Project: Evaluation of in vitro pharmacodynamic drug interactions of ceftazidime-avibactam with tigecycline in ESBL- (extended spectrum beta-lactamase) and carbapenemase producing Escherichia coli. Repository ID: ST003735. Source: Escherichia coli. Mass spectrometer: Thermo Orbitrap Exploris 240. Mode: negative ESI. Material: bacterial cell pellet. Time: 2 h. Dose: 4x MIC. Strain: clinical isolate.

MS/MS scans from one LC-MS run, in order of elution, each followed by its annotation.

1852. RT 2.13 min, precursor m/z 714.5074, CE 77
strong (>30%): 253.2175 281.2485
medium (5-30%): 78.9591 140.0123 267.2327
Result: Lipid: PE 16:1_18:1 (C39H74NO8P, [M-H]-). Double-bond positions are not determined.
Peaks: 281.2485 C18H33O2-; 267.2327 C17H31O2-; 253.2175 C16H29O2-; 140.0123 C2H7NO4P-; 78.9591 O3P-

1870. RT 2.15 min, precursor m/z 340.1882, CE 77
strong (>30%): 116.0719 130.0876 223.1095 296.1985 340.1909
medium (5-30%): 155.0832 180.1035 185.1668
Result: Ion formula C16H26N3O5-; adduct and structure open.
Peaks: 340.1909 C16H26N3O5- precursor; 296.1985 C15H26N3O3-; 223.1095 C11H15N2O3-; 185.1668 C10H21N2O-; 180.1035 C10H14NO2-; 155.0832 C7H11N2O2-; 130.0876 C6H12NO2-; 116.0719 C5H10NO2-

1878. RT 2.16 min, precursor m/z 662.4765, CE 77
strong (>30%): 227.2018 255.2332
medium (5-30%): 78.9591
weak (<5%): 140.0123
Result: Level 3: PE 14:0_16:0 | C35H70NO8P | [M-H]-. The spectrum gives chain length, not branching or attachment site.
Peaks: 255.2332 C16H31O2-; 227.2018 C14H27O2-; 140.0123 C2H7NO4P-; 78.9591 O3P-

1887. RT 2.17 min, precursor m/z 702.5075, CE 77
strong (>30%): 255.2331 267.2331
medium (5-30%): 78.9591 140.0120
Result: Head-group and chain ions give phosphatidylethanolamine: PE 16:0_17:1, C38H74NO8P, [M-H]-. Chain lengths come from the fragments; sn-positions and double-bond positions are open.
Peaks: 267.2331 C17H31O2-; 255.2331 C16H31O2-; 140.0120 C2H7NO4P-; 78.9591 O3P-

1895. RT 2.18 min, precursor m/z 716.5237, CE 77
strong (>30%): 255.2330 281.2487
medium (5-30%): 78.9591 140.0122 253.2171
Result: [M-H]- of PE 16:0_18:1, C39H76NO8P (rule-based lipid annotation).
Peaks: 281.2487 C18H33O2-; 255.2330 C16H31O2-; 253.2171 C16H29O2-; 140.0122 C2H7NO4P-; 78.9591 O3P-

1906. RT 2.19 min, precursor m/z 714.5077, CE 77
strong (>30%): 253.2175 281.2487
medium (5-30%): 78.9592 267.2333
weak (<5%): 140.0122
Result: Fragments are those of a phosphatidylethanolamine. Mass fits PE 16:1_18:1, C39H74NO8P, as [M-H]-. Double-bond positions are not determined.
Peaks: 281.2487 C18H33O2-; 267.2333 C17H31O2-; 253.2175 C16H29O2-; 140.0122 C2H7NO4P-; 78.9592 O3P-

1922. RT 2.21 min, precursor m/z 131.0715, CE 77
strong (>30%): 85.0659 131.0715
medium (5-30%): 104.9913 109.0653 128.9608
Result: Ion formula C6H11O3-; adduct and structure open.
Peaks: 131.0715 C6H11O3- precursor; 85.0659 C5H9O-

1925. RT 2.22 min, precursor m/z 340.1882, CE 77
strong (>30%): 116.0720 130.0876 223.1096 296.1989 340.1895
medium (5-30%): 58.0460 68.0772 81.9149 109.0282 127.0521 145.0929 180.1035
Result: Likely formula C16H27N3O5 ([M-H]-, ion C16H26N3O5-).
Peaks: 340.1895 C16H26N3O5- precursor; 296.1989 C15H26N3O3-; 223.1096 C11H15N2O3-; 180.1035 C10H14NO2-; 130.0876 C6H12NO2-; 127.0521 C5H7N2O2-; 116.0720 C5H10NO2-; 109.0282 C4H3N3O-•

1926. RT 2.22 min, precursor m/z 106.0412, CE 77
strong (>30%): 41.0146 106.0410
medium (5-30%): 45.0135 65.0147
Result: Ion formula C5H4N3-; adduct and structure open. May be an in-source fragment.
Peaks: 106.0410 C5H4N3- precursor; 65.0147 C3HN2-

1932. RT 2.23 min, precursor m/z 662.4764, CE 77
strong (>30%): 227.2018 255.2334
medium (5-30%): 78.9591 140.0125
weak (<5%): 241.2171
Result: phosphatidylethanolamine; PE 14:0_16:0; C35H70NO8P; [M-H]-. Branching and the place of the chain on the backbone are not determined.
Peaks: 255.2334 C16H31O2-; 241.2171 C15H29O2-; 227.2018 C14H27O2-; 140.0125 C2H7NO4P-; 78.9591 O3P-

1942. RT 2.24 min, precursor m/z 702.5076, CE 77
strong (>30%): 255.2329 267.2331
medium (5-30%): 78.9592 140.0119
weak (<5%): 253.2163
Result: PE 16:0_17:1, C38H74NO8P, [M-H]-; phosphatidylethanolamine by its class-specific fragments.
Peaks: 267.2331 C17H31O2-; 255.2329 C16H31O2-; 140.0119 C2H7NO4P-; 78.9592 O3P-

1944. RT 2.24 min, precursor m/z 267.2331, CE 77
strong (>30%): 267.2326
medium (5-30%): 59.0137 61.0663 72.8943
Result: Ion formula C17H31O2-; adduct and structure open.
Peaks: 267.2326 C17H31O2- precursor; 61.0663 C3H9O-; 59.0137 C2H3O2-
